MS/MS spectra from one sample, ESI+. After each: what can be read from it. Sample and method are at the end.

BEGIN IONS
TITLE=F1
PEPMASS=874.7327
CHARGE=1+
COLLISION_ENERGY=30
694.6710 999 C44H88NO4+ (loss of C6H12O6)
296.2946 458 C19H38NO+
278.2845 195 C19H36N+
676.6609 182 C44H86NO3+ (loss of C6H14O7)
314.3054 158 C19H40NO2+
695.6754 87
279.2699 80
712.6798 75 C44H90NO5+ (loss of C6H10O5)
398.4015 68
266.2843 60 C18H36N+
694.5156 39
332.3193 38
658.6461 37
121.1019 28
109.1012 27
694.5439 19
END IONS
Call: C50H100NO10+; most likely C50H99NO10 as [M+H]+. No structure assigned. Likely class: Sphingolipids. Estimated probability 0.98. RT = 1107 s

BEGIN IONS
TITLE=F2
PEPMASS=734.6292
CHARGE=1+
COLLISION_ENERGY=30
437.3626 999 C27H49O4+
95.0854 755 C7H11+
449.3628 691 C28H49O4+
587.5035 489 C38H67O4+ (loss of C7H17NO2)
435.3466 432 C27H47O4+
81.0696 286 C6H9+
491.4088 279 C31H55O4+
601.5174 274 C39H69O4+ (loss of C6H15NO2)
109.1010 206 C8H13+
615.5359 196 C43H69NO+•
121.1011 170 C9H13+
135.1160 158 C10H15+
83.0854 154 C6H11+
123.1169 149 C9H15+
263.2380 148
421.3332 146
447.3466 124 C28H47O4+
438.3665 123
END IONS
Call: Lipid: TG 42:3 (C45H80O6, [M+NH4]+). RT = 1130 s

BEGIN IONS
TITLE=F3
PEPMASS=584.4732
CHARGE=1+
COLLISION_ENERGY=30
89.0595 999 C4H9O2+
133.0859 760 C6H13O3+
88.1120 466
177.1131 323
102.1276 279
131.0233 187
86.9674 180
116.0349 175
159.0003 162
END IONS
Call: Ion formula C30H66NO9+; adduct and structure open. Likely class: Organooxygen compounds. Estimated probability 0.97. RT = 1094 s

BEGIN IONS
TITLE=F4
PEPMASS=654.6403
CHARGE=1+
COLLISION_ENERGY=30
636.6285 999 C41H82NO3+ (loss of H2O)
270.2790 275 C17H36NO+
252.2683 227 C17H34N+
637.6309 135
618.6184 91 C41H80NO2+ (loss of 2 H2O)
384.3843 86
95.0856 44 C7H11+
109.1010 35
81.0698 31
619.5693 26
97.1011 26
240.2682 23
83.0855 19
366.3729 18
636.5212 16
111.1169 15
355.3216 15
288.2904 14
END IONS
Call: C41H84NO4+; most likely C41H83NO4 as [M+H]+. No structure assigned. Likely class: Sphingolipids. Estimated probability 1.00. RT = 1120 s

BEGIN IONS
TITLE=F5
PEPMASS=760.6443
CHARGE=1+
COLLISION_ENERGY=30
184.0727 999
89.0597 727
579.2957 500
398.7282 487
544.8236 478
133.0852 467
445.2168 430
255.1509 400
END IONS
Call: Unknown. RT = 1100 s

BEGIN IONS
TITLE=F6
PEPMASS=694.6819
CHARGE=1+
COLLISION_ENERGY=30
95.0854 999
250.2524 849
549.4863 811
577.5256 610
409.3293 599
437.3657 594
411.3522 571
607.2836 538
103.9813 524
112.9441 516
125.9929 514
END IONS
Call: Unassigned. RT = 1126 s

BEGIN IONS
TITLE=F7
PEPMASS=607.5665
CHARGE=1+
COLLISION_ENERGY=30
337.2738 999 C21H37O3+
71.0855 330 C5H11+
85.1013 233 C6H13+
95.0854 219 C7H11+
81.0699 194 C6H9+
109.1013 181 C8H13+
495.2656 134
589.5562 128
83.0855 121 C6H11+
123.1168 112 C9H15+
245.2269 111
121.1009 111 C9H13+
97.1011 100 C7H13+
67.0543 97 C5H7+
75.0442 95 C3H7O2+
69.0699 89 C5H9+
263.2378 85
163.1485 79 C12H19+
END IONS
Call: Ion formula C39H75O4+; adduct and structure open. Likely class: Glycerolipids. Estimated probability 1.00. RT = 1102 s

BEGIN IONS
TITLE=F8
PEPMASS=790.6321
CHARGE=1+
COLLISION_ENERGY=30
649.6134 999 C42H81O4+ (loss of C2H8NO4P)
184.0744 263 C12H10NO+
97.1016 116 C7H13+
95.0852 85 C7H11+
88.1118 73 C5H14N+
175.1326 73 C9H19O3+
133.0862 71
170.0359 66
109.1010 65 C8H13+
83.0862 63 C6H11+
END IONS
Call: Ion formula C44H89NO8P+; adduct and structure open. Likely class: Glycerophospholipids. Estimated probability 0.99. RT = 1109 s

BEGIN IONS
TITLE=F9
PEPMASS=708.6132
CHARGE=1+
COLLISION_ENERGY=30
423.3467 999 C26H47O4+
409.3312 823 C25H45O4+
589.5189 694 C38H69O4+ (loss of C5H13NO2)
85.0647 233 C5H9O+
95.0853 158 C7H11+
265.2525 108 C18H33O+
81.0698 107 C6H9+
109.1009 101 C8H13+
135.1167 96 C10H15+
83.0854 93 C6H11+
121.1010 91 C9H13+
97.1009 85 C7H13+
149.1324 59 C11H17+
424.3503 56
123.1167 48 C9H15+
590.5217 47
111.1166 46 C8H15+
251.2366 44 C17H31O+
END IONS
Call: Best ion formula, uncertain: C43H82NO6+. RT = 1130 s

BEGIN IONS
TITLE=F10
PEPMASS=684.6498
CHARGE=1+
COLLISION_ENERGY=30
666.6393 999 C42H84NO4+ (loss of H2O)
268.2633 814 C17H34NO+
250.2528 353 C17H32N+
286.2740 334 C17H36NO2+
648.6288 289 C42H82NO3+ (loss of 2 H2O)
251.2354 120
667.6422 119
238.2527 85 C16H32N+
282.2790 67 C18H36NO+
630.6189 66 C42H80NO2+ (loss of 3 H2O)
398.3995 64 C25H52NO2+
74.0715 55
304.2845 48 C17H38NO3+
296.2952 40 C19H38NO+
649.6307 33
300.2899 30
269.2672 29
95.0852 29
END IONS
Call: C42H86NO5+; most likely C42H85NO5 as [M+H]+. No structure assigned. Likely class: Sphingolipids. Estimated probability 0.99. RT = 1101 s

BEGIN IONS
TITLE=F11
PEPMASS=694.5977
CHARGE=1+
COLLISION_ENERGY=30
409.3311 999 C25H45O4+
575.5032 357 C37H67O4+ (loss of C5H13NO2)
85.0647 147 C5H9O+
95.0853 87 C7H11+
135.1167 70 C10H15+
121.1010 63 C9H13+
81.0698 61 C6H9+
251.2367 51 C17H31O+
233.2264 49 C17H29+
109.1010 46 C8H13+
83.0853 43 C6H11+
410.3343 42
97.1010 38
149.1323 37
159.1013 26
151.1476 24
576.5063 23
123.1166 23
END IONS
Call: C42H80NO6+; most likely C42H76O6 as [M+NH4]+. No structure assigned. Likely class: Glycerolipids. Estimated probability 0.98. RT = 1116 s

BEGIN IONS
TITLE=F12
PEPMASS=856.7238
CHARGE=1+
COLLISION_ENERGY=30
250.2529 999 C17H32N+
658.6485 275 C44H84NO2+ (loss of C6H14O7)
238.2531 217 C16H32N+
268.2639 114 C17H34NO+
676.6639 107
426.4332 68
660.6677 50
646.6508 47
184.0731 38
95.9266 32
721.1091 25
END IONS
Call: [M+H]+ of HexCer 44:1;O3, C50H97NO9. Estimated probability 0.96. RT = 1118 s

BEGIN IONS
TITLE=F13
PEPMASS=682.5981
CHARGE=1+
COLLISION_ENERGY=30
383.3155 999 C23H43O4+
423.3469 973 C26H47O4+
563.5031 763 C36H67O4+ (loss of C5H13NO2)
85.0647 245 C5H9O+
95.0854 153 C7H11+
81.0697 110 C6H9+
265.2528 106 C18H33O+
109.1008 104 C8H13+
83.0853 91 C6H11+
111.1166 83 C8H15+
97.1010 72 C7H13+
564.5080 69
123.1168 68 C9H15+
424.3508 57
384.3198 56
135.1165 47 C10H15+
137.1327 44 C10H17+
85.1011 34
END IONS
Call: C41H80NO6+; most likely C41H76O6 as [M+NH4]+. No structure assigned. Likely class: Glycerolipids. Estimated probability 0.99. RT = 1107 s

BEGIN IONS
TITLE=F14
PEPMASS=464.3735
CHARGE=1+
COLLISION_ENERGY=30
74.0962 999 C4H12N+
88.1121 590 C5H14N+
117.0781 175
102.1275 165 C6H16N+
305.2961 149
97.0656 147
END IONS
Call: Ion formula C28H50NO4+; adduct and structure open. Estimated probability 0.98. RT = 1106 s

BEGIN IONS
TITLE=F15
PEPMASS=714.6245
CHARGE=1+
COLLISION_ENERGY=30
111.0439 999 C6H7O2+
413.3274 661
679.5894 555
129.0552 463 C6H9O3+
97.1014 320 C7H13+
95.0853 272 C7H11+
88.1123 207
81.0337 194 C5H5O+
267.2699 184
83.0486 168 C5H7O+
109.1013 167 C8H13+
179.8392 166
END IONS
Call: Ion formula C42H84NO7+; adduct and structure open. Estimated probability 0.99. RT = 1095 s

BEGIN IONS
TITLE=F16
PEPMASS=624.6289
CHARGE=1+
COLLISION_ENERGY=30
606.6185 999 C40H80NO2+ (loss of H2O)
270.2792 333 C17H36NO+
354.3729 184 C23H48NO+
252.2685 169 C17H34N+
607.6214 102
288.2894 90 C17H38NO2+
588.6086 65
95.0854 37
256.2635 29
109.1011 28
624.6296 23 C40H82NO3+ precursor
97.1011 16
83.0854 15
81.0696 15
368.3871 14
355.3740 14
240.2690 13
238.2537 12
END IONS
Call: C40H82NO3+; most likely C40H81NO3 as [M+H]+. No structure assigned. Likely class: Sphingolipids. Estimated probability 0.99. RT = 1118 s

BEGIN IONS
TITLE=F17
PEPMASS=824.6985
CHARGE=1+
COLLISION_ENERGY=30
250.2528 999 C17H32N+
644.6334 203 C43H82NO2+ (loss of C6H12O6)
238.2525 149 C16H32N+
268.2630 84 C17H34NO+
646.6509 83
632.6367 46
662.6476 46
412.4146 31
251.2565 31
164.0089 21
95.0851 21
645.6362 21
121.1008 18
109.1011 17
135.1167 17
394.4035 15
252.2669 14
278.2846 12
END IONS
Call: [M+H]+ of HexCer 43:2;O2, C49H93NO8. Estimated probability 0.97. RT = 1103 s

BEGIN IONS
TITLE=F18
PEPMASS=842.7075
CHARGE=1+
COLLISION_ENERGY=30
250.2528 999 C17H32N+
644.6344 289 C43H82NO2+ (loss of C6H14O7)
238.2529 186 C16H32N+
268.2637 101 C17H34NO+
662.6437 88 C43H84NO3+ (loss of C6H12O6)
632.6364 65
646.6481 52 C43H84NO2+ (loss of C6H12O7)
251.2570 44
645.6415 30
412.4126 27
278.2832 25
121.1012 22
252.2702 19
394.4031 17
95.0855 16
264.2695 15
824.6909 13
109.1011 12
END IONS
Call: [M+H]+ of HexCer 43:1;O3, C49H95NO9. Estimated probability 0.97. RT = 1101 s

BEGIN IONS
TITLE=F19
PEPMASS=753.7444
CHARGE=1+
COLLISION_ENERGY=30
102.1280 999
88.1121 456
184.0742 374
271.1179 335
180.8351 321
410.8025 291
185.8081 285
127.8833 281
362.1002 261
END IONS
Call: No annotation. RT = 1103 s

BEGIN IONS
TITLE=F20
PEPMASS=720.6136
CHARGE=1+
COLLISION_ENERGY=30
421.3314 999 C26H45O4+
423.3469 837 C26H47O4+
601.5188 670 C39H69O4+ (loss of C5H13NO2)
85.0647 259 C5H9O+
95.0853 184 C7H11+
81.0699 139 C6H9+
263.2367 129 C18H31O+
109.1009 125 C8H13+
265.2526 92 C18H33O+
123.1167 92 C9H15+
83.0854 91 C6H11+
121.1008 74 C9H13+
97.1010 72 C7H13+
135.1166 68 C10H15+
602.5220 66
422.3339 64
149.1323 57 C11H17+
424.3495 54
END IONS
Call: Best ion formula, uncertain: C44H82NO6+. RT = 1101 s

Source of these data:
Source: Caenorhabditis elegans
MS platform: Thermo Orbitrap ID-X Tribrid
Study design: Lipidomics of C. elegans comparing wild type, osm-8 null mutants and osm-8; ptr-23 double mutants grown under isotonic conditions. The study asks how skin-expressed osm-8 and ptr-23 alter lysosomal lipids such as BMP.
Run details: method: positive mode lipidomics, C18; material: whole worms (day 1 adults); genotype: wild type; medium: NGM plates with OP50, 51 mM NaCl; time: day 1 adult
Dataset: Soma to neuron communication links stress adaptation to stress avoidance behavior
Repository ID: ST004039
